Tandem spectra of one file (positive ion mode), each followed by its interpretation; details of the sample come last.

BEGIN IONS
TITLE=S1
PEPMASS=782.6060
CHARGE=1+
79.0542 8 C6H7+
81.0699 17 C6H9+
83.0855 6 C6H11+
91.0543 4 C7H7+
93.0699 13 C7H9+
95.0855 17 C7H11+
97.0649 4
97.1012 5 C7H13+
105.0701 3
107.0855 7 C8H11+
109.1011 8 C8H13+
121.1011 8 C9H13+
135.1168 6 C10H15+
184.0734 4 C5H15NO4P+
294.3153 12 C20H40N+
307.3001 5 C21H39O+
391.3204 100 C25H43O3+
392.2923 28 C20H43NO4P+
641.5865 4 C43H77O3+
END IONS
Composition C45H85NO7P+; not identified further. Confidence 1.00. Observed at 411 s. CE 30.

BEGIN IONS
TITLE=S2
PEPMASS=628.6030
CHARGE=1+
81.0699 3
82.0651 5 C5H8N+
95.0855 3
250.2528 9 C17H32N+
252.2680 6 C17H34N+
262.2528 100 C18H32N+
264.2684 68 C18H34N+
280.2632 13 C18H34NO+
282.2791 9 C18H36NO+
610.5934 5 C42H76NO+ (H2O lost)
628.6029 16 precursor
END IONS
Composition C42H78NO2+; not identified further. Confidence 0.99. Observed at 417 s. CE 30.

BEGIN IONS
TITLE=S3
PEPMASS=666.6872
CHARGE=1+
74.0964 72 C4H12N+
282.2794 3
304.2164 4
309.3264 35 C20H41N2+
310.3101 100 C20H40NO+
327.3366 33 C20H43N2O+
593.5974 41 C38H77N2O2+ (C4H11N lost)
648.6276 3
END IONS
The ion is best explained as C42H88N3O2+. Observed at 425 s. CE 30.

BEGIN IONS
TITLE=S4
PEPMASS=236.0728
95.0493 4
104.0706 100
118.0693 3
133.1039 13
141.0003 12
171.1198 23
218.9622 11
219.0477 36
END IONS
No confident match or formula. Observed at 442 s. CE 30.

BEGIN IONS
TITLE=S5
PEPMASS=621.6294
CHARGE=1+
309.3262 28 C20H41N2+
310.3103 96 C20H40NO+
327.3370 26 C20H43N2O+
337.3573 29 C22H45N2+
338.3417 100 C22H44NO+
355.3687 24 C22H47N2O+
621.6289 42 precursor
END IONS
Ion C40H81N2O2+, likely [M+H]+ of C40H80N2O2; structure open. Confidence 0.99. Observed at 465 s. CE 30.
Candidates for C40H80N2O2 [M+H]+, with the chance of each: CCCCCCCCCCCCCCCCCCCC(=O)NCCNC(=O)CCCCCCCCCCCCCCCCC (in silico): 21% | something else: 79%

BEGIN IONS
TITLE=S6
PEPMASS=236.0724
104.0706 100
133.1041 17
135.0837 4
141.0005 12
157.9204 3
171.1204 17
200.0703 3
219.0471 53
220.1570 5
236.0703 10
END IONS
Unassigned. Observed at 473 s. CE 30.

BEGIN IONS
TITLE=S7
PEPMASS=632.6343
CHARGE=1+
252.2684 10 C17H34N+
264.2684 100 C18H34N+
282.2791 13 C18H36NO+
614.6243 3
632.6343 9 precursor
END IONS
Composition C42H82NO2+; not identified further. Confidence 1.00. Observed at 488 s. CE 30.

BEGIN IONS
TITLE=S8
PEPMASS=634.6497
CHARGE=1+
83.0852 3
95.0853 3
264.2684 9 C18H34N+
265.2715 12
266.2842 100 C18H36N+
284.2944 12 C18H38NO+
368.3886 25 C24H50NO+
616.6385 34 C42H82NO+ (H2O lost)
634.6490 26 precursor
END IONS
Composition C42H84NO2+; not identified further. Confidence 1.00. Observed at 491 s. CE 30.

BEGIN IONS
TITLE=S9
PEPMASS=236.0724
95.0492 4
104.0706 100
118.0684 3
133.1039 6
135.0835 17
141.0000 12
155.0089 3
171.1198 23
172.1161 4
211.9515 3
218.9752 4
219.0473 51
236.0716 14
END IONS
Unknown. Observed at 494 s. CE 30.

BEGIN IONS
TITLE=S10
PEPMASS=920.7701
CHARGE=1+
79.0542 26 C6H7+
81.0699 67 C6H9+
83.0856 14 C6H11+
91.0543 37 C7H7+
93.0699 30 C7H9+
95.0855 63 C7H11+
97.1009 9 C7H13+
105.0699 27 C8H9+
107.0856 23 C8H11+
109.1012 27 C8H13+
117.0696 11 C9H9+
119.0856 30 C9H11+
121.1014 23 C9H13+
123.1168 19 C9H15+
131.0856 16 C10H11+
133.1013 29 C10H13+
135.1165 14 C10H15+
137.1326 9 C10H17+
145.1009 12 C11H13+
147.1167 16 C11H15+
149.1325 7 C11H17+
159.1163 7 C12H15+
161.1325 12 C12H17+
163.1478 10 C12H19+
171.1168 12 C13H15+
175.1478 12 C13H19+
185.1326 8 C14H17+
189.1640 7 C14H21+
203.1793 34 C15H23+
245.2266 8 C18H29+
263.2364 11 C18H31O+
269.2261 20 C20H29+
287.2376 15 C20H31O+
337.2730 38 C21H37O3+
599.5030 100 C39H67O4+
623.5030 50 C41H67O4+
END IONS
Level 3: TG 56:8 | C59H98O6 | [M+NH4]+. Observed at 568 s. CE 30.

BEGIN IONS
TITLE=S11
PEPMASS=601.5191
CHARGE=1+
71.0856 2 C5H11+
79.0542 10 C6H7+
81.0699 40 C6H9+
83.0855 18 C6H11+
91.0542 5 C7H7+
93.0698 14 C7H9+
95.0855 36 C7H11+
97.0649 2 C6H9O+
97.1013 11 C7H13+
105.0698 2 C8H9+
107.0859 8 C8H11+
109.1013 18 C8H13+
111.1171 2 C8H15+
119.0853 2 C9H11+
121.1014 11 C9H13+
123.1166 7 C9H15+
133.1013 2 C10H13+
135.1166 10 C10H15+
137.1328 1
147.1167 2
149.1326 6 C11H17+
161.1328 1
163.1488 2 C12H19+
218.9973 2
247.2423 1
263.2363 3 C18H31O+
265.2524 6 C18H33O+
498.2263 1
601.5182 100 precursor
END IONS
Composition C39H69O4+; not identified further. Confidence 1.00. Observed at 575 s. CE 30.

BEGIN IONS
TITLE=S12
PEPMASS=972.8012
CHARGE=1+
79.0542 44 C6H7+
81.0699 74 C6H9+
83.0856 22 C6H11+
91.0542 75 C7H7+
93.0699 50 C7H9+
95.0856 76 C7H11+
97.1012 13 C7H13+
105.0699 52 C8H9+
107.0854 33 C8H11+
109.1011 28 C8H13+
117.0699 30 C9H9+
119.0855 59 C9H11+
121.1011 34 C9H13+
123.1165 17 C9H15+
129.0697 15 C10H9+
131.0856 31 C10H11+
133.1012 42 C10H13+
135.1171 19 C10H15+
145.1010 21 C11H13+
147.1167 25 C11H15+
157.1015 12 C12H13+
161.1324 14 C12H17+
171.1171 19 C13H15+
175.1483 12 C13H19+
185.1325 13 C14H17+
189.1641 12 C14H21+
201.1636 11 C15H21+
203.1796 50 C15H23+
269.2255 22 C20H29+
287.2369 14 C20H31O+
337.2724 20
389.3067 12 C28H39N+•
623.4990 20
625.5177 14 C41H69O4+
651.5338 100 C43H71O4+
675.5391 23
END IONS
Ion formula probably C63H106NO6+. Observed at 583 s. CE 30.

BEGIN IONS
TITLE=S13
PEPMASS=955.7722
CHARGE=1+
74.0964 2
79.0541 1 C6H7+
81.0699 3 C6H9+
83.0854 1 C6H11+
91.0542 1 C7H7+
93.0697 1 C7H9+
95.0856 3 C7H11+
97.1012 1 C7H13+
105.0700 1 C8H9+
107.0853 1 C8H11+
109.1011 1 C8H13+
119.0857 1 C9H11+
121.1009 1 C9H13+
123.1169 1 C9H15+
133.1012 1 C10H13+
135.1168 1 C10H15+
238.9294 1
355.2614 1 C22H36NaO2+
601.5207 2 C39H69O4+
623.5016 3
651.5327 2
653.5476 2 C41H74NaO4+
673.5161 3 C43H70NaO4+
675.5314 4 C43H72NaO4+
955.7711 100 precursor
END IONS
Ion C61H104NaO6+, likely [M+Na]+ of C61H104O6; structure open. Confidence 0.91. Observed at 611 s. CE 30.

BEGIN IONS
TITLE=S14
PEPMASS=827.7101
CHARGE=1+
71.0856 2 C5H11+
81.0700 2 C6H9+
83.0855 2 C6H11+
85.1011 2 C6H13+
91.9635 3
91.9709 1
95.0856 3 C7H11+
97.1014 2 C7H13+
109.1012 3 C8H13+
111.1168 1 C8H15+
121.1011 1 C9H13+
123.1171 1 C9H15+
135.1165 1 C10H15+
206.9163 1
206.9402 1
239.2380 1
523.4715 3 C33H63O4+
545.4532 3 C33H62NaO4+
549.4877 4 C35H65O4+
551.5013 2 C33H68NaO4+
571.4692 5 C35H64NaO4+
573.4846 2 C35H66NaO4+
577.5218 2
599.5008 2 C37H68NaO4+
827.7096 100 precursor
END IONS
Ion C51H96NaO6+, likely [M+Na]+ of C51H96O6; structure open. Likely class: Glycerolipids. Confidence 0.97. Observed at 619 s. CE 30.

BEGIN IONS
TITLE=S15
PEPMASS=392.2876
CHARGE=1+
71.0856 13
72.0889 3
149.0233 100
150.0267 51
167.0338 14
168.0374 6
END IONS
Unassigned. Observed at 639 s. CE 30.

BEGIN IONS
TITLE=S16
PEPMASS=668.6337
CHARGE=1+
71.0854 3
81.0699 7 C6H9+
83.0856 4 C6H11+
95.0854 10 C7H11+
97.1011 4
107.0852 3
109.1011 10 C8H13+
111.1166 4
121.1013 4 C9H13+
123.1171 5 C9H15+
133.1010 4 C10H13+
135.1168 12 C10H15+
147.1166 22 C11H15+
149.1324 8 C11H17+
161.1325 18 C12H17+
175.1477 10 C13H19+
189.1638 5 C14H21+
203.1789 5 C15H23+
215.1793 5 C16H23+
233.2256 4
243.2100 6 C18H27+
257.2253 4
259.2416 4
369.3512 100 C27H45+
END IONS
Lipid: CE 18:1 (C45H78O2, [M+NH4]+). The chain is known only by its carbons and double bonds. Observed at 644 s. CE 30.

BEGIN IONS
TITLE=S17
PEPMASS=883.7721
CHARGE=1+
71.0856 2 C5H11+
81.0699 2 C6H9+
83.0855 2 C6H11+
85.1011 2 C6H13+
95.0855 3 C7H11+
97.1012 2 C7H13+
109.1011 2 C8H13+
111.1168 1 C8H15+
123.1168 1 C9H15+
213.1430 1
220.9306 1
220.9581 1
239.2374 1 C16H31O+
265.2534 1 C18H33O+
551.5027 1 C35H67O4+
573.4872 1 C37H65O4+
577.5189 3 C37H69O4+
579.5340 3 C37H71O4+
599.5013 4 C37H68NaO4+
601.5157 3 C37H70NaO4+
605.5502 3 C39H73O4+
627.5317 3 C39H72NaO4+
883.7717 100 precursor
END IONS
Ion C55H104NaO6+, likely [M+Na]+ of C55H104O6; structure open. Confidence 0.95. Observed at 665 s. CE 30.

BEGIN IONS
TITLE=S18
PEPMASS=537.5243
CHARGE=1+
71.0856 94 C5H11+
81.0697 3
83.0853 4 C6H11+
85.1012 77 C6H13+
95.0855 6 C7H11+
97.1012 3
99.1169 9 C7H15+
109.1010 3
113.1324 5 C8H17+
239.2375 3
537.5237 100 precursor
END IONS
Precursor ion composition C35H69O3+; no structure assigned. Observed at 675 s. CE 30.

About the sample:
Source: Homo sapiens
Instrument: Thermo Q Exactive HF hybrid Orbitrap
This injection: method: reversed phase C18, positive mode; treatment: fatty acid supplementation; mass range: lowmz; time: 12 days; genotype: wild type; material: iPSC-derived cardiomyocytes
Study: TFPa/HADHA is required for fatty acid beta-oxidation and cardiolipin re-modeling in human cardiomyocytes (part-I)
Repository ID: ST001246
